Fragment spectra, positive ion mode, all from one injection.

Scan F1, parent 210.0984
Tall, > 50 % at m/z 152.0567 [C5H6N5O+ (C3H6O lost)] 210.0982 [precursor].
Short, ≤ 15 % at m/z 101.0597 [C5H9O2+] 110.0601 [C6H8NO+] 115.0947 192.0882 [C8H10N5O+ (H2O lost)].
Interpretation: C8H12N5O2+; most likely C8H11N5O2 as [M+H]+. No structure assigned. Estimated probability 0.97. Elutes at 403 s.

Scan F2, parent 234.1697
Tall, > 50 % at m/z 234.1697 [precursor].
Medium, 15–50 % at m/z 216.1592 [C11H22NO3+ (H2O lost)].
Short, ≤ 15 % at m/z 55.0545 [C4H7+] 70.0652 [C4H8N+] 83.0490 [C5H7O+] 84.0806 [C5H10N+] 98.0965 [C6H12N+] 101.0597 [C5H9O2+] 114.0550 [C5H8NO2+] 116.1070 [C6H14NO+] 134.1176 [C6H16NO2+] 144.1018 [C7H14NO2+ (C4H10O2 lost)] 152.1069 [C9H14NO+ (C2H10O3 lost)] 170.1173 [C9H16NO2+ (C2H8O2 lost)] 188.1276 [C9H18NO3+ (C2H6O lost)] 216.0870 216.1246.
Interpretation: C11H24NO4+; most likely C11H23NO4 as [M+H]+. No structure assigned. Estimated probability 0.93. Elutes at 404 s.
Structure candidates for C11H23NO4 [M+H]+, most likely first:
CC(O)CN(CCCCC(=O)O)CC(C)O (in silico), p=11%
none of these, p=89%

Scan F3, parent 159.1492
Tall, > 50 % at m/z 142.1226 [C8H16NO+ (NH3 lost)].
Medium, 15–50 % at m/z 72.0808 [C4H10N+ (C4H9NO lost)] 99.0552 159.1490 [precursor].
Short, ≤ 15 % at m/z 55.9347 71.0491 [C4H7O+ (C4H12N2 lost)] 100.0756 [C5H10NO+ (C3H9N lost)] 128.9508 131.1180 [C6H15N2O+ (C2H4 lost)].
Interpretation: C8H19N2O+; most likely C8H18N2O as [M+H]+. No structure assigned. Estimated probability 0.95. Elutes at 404 s.
Structure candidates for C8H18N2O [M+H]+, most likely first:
putrescine-C4:0, CCCC(=O)NCCCCN, p=30%
none of these, p=70%

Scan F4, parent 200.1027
Tall, > 50 % at m/z 200.1032 [precursor].
Medium, 15–50 % at m/z 114.0661 [C4H8N3O+ (C4H6O2 lost)] 182.0925 [C8H12N3O2+ (H2O lost)].
Short, ≤ 15 % at m/z 84.0807 [C5H10N+] 87.0440 [C4H7O2+] 98.0963 [C6H12N+] 100.0215 101.0596 [C5H9O2+ (C3H5N3O lost)] 154.0860 154.0976 [C7H12N3O+ (CH2O2 lost)] 154.1224.
Interpretation: C8H14N3O3+; most likely C8H13N3O3 as [M+H]+. No structure assigned. Estimated probability 0.90. Elutes at 405 s.
Structure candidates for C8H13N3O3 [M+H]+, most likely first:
4-(2-imino-3-methyl-5-oxoimidazolidin-1-yl)butanoic acid, CN1CC(=O)N(CCCC(=O)O)C1=N, p=41%
CN1CC(=O)NC1=NCCCC(=O)O (in silico), p=5%
none of these, p=54%

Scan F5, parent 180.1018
Tall, > 50 % at m/z 180.1016 [precursor].
Medium, 15–50 % at m/z 162.0912 [C10H12NO+ (H2O lost)].
Short, ≤ 15 % at m/z 55.0545 [C4H7+] 72.0807 [C4H10N+] 80.0493 [C5H6N+] 84.0807 [C5H10N+ (C5H4O2 lost)] 101.0597 [C5H9O2+ (C5H5N lost)] 105.0333 [C7H5O+ (C3H9NO lost)] 108.0442 [C6H6NO+ (C4H8O lost)] 121.0645 [C8H9O+ (C2H5NO lost)] 134.0600 [C8H8NO+ (C2H6O lost)] 134.0792 134.0963 [C9H12N+ (CH2O2 lost)] 147.1122 149.0833 152.0704 [C8H10NO2+ (C2H4 lost)] 163.0743.
Interpretation: C10H14NO2+; most likely C10H13NO2 as [M+H]+. No structure assigned. Estimated probability 0.85. Elutes at 405 s.

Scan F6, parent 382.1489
Tall, > 50 % at m/z 238.1072 [C12H16NO4+] 382.1497 [precursor].
Medium, 15–50 % at m/z 364.1387 [C18H22NO7+ (H2O lost)].
Short, ≤ 15 % at m/z 284.1127 [C13H18NO6+ (C5H6O2 lost)].
Interpretation: Composition C18H24NO8+; not identified further. Estimated probability 0.98. Elutes at 406 s.

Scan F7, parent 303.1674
Tall, > 50 % at m/z 133.0607 [C4H9N2O3+] 143.1179 [C7H15N2O+] 303.1647 [precursor].
Medium, 15–50 % at m/z 84.0807 [C5H10N+] 130.0862 [C6H12NO2+] 285.1090 285.1462.
Short, ≤ 15 % at m/z 70.0653 [C4H8N+] 72.0808 [C4H10N+] 75.0554 [C2H7N2O+] 86.0964 [C5H12N+] 87.0552 [C3H7N2O+] 116.0705 [C5H10NO2+] 117.0743 171.1128 [C8H15N2O2+] 174.0874 [C6H12N3O3+] 198.1123 [C10H16NO3+] 222.1124 239.1030 [C11H15N2O4+ (CH8N2O lost)] 239.1397 240.1233 243.0974 [C10H15N2O5+ (C2H8N2 lost)] 257.1304 257.1501 261.1445 [C11H21N2O5+ (CH2N2 lost)] 267.0983.
Interpretation: C12H23N4O5+; most likely C12H22N4O5 as [M+H]+. No structure assigned. Class: Polypeptides. Estimated probability 0.95. Elutes at 406 s.

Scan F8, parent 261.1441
Tall, > 50 % at m/z 86.0963 [C5H12N+].
Medium, 15–50 % at m/z 148.0603 [C5H10NO4+].
Short, ≤ 15 % at m/z 261.1444 [precursor].
Interpretation: Composition C11H21N2O5+; not identified further. Estimated probability 1.00. Elutes at 406 s.

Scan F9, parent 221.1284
Tall, > 50 % at m/z 221.1282 [precursor].
Medium, 15–50 % at m/z 101.0597 [C5H9O2+] 121.0760 [C7H9N2+].
Short, ≤ 15 % at m/z 55.0545 [C4H7+] 83.0490 [C5H7O+] 158.0603 [C10H8NO+ (C2H9NO lost)] 175.0866 [C10H11N2O+ (C2H6O lost)] 203.0815 203.1179 [C12H15N2O+ (H2O lost)].
Interpretation: Composition C12H17N2O2+; not identified further. Estimated probability 0.99. Elutes at 407 s.

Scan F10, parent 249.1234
Tall, > 50 % at m/z 202.0862 [C12H12NO2+ (CH5NO lost)] 249.1236 [precursor].
Medium, 15–50 % at m/z 160.0758 [C10H10NO+ (C3H7NO2 lost)] 220.0967 [C12H14NO3+ (CH3N lost)].
Short, ≤ 15 % at m/z 70.0652 [C4H8N+] 72.0808 [C4H10N+] 205.1263 219.1123 [C12H15N2O2+ (CH2O lost)] 231.1415 232.0965 [C13H14NO3+ (NH3 lost)].
Interpretation: C13H17N2O3+; most likely C13H16N2O3 as [M+H]+. No structure assigned. Estimated probability 0.71. Elutes at 407 s.

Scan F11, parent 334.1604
Tall, > 50 % at m/z 72.0808 [C4H10N+] 86.0964 [C5H12N+] 215.1026 [C9H15N2O4+] 217.0818 [C8H13N2O5+].
Medium, 15–50 % at m/z 70.0654 [C4H8N+] 92.0798 120.0658 [C4H10NO3+] 133.0603 [C4H9N2O3+] 169.0973 [C8H13N2O2+] 173.1290 [C8H17N2O2+] 174.1318 183.1119 [C9H15N2O2+] 187.1068 [C8H15N2O3+] 201.1240 [C9H17N2O3+] 221.0780 229.1181 [C10H17N2O4+] 235.0923 [C8H15N2O6+ (C5H9NO lost)] 288.1589 316.1514 [C13H22N3O6+ (H2O lost)].
Short, ≤ 15 % at m/z 83.9525 98.0968 [C6H12N+] 146.0926 [C5H12N3O2+] 171.1840 210.0638 234.8934 270.0416 288.0528 316.0505.
Interpretation: C13H24N3O7+; most likely C13H23N3O7 as [M+H]+. No structure assigned. Class: Polypeptides. Estimated probability 0.99. Elutes at 407 s.
Structure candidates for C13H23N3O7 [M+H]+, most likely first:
Val-Asp-Thr, CC(C)C(N)C(=O)NC(CC(=O)O)C(=O)NC(C(=O)O)C(C)O, p=19%
none of these, p=81%

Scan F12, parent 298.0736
Tall, > 50 % at m/z 209.0265 [C10H9O3S+ (C3H7NO2 lost)].
Short, ≤ 15 % at m/z 116.0704 [C5H10NO2+] 153.0543 [C8H9O3+] 177.0547 [C10H9O3+] 193.0732 [C10H11NO3+•] 298.0729 [precursor].
Interpretation: Formula C13H15NO5S ([M+H]+), rings plus double bonds: 7. No structure assigned. Elutes at 409 s.

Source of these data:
Organism: Homo sapiens
Method: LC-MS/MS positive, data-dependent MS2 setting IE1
Treatment: vegan diet
Material: stool
Extract: wet
Study: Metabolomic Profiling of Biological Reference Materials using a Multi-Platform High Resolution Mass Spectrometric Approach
Tags: Metabolomics, Biofluid
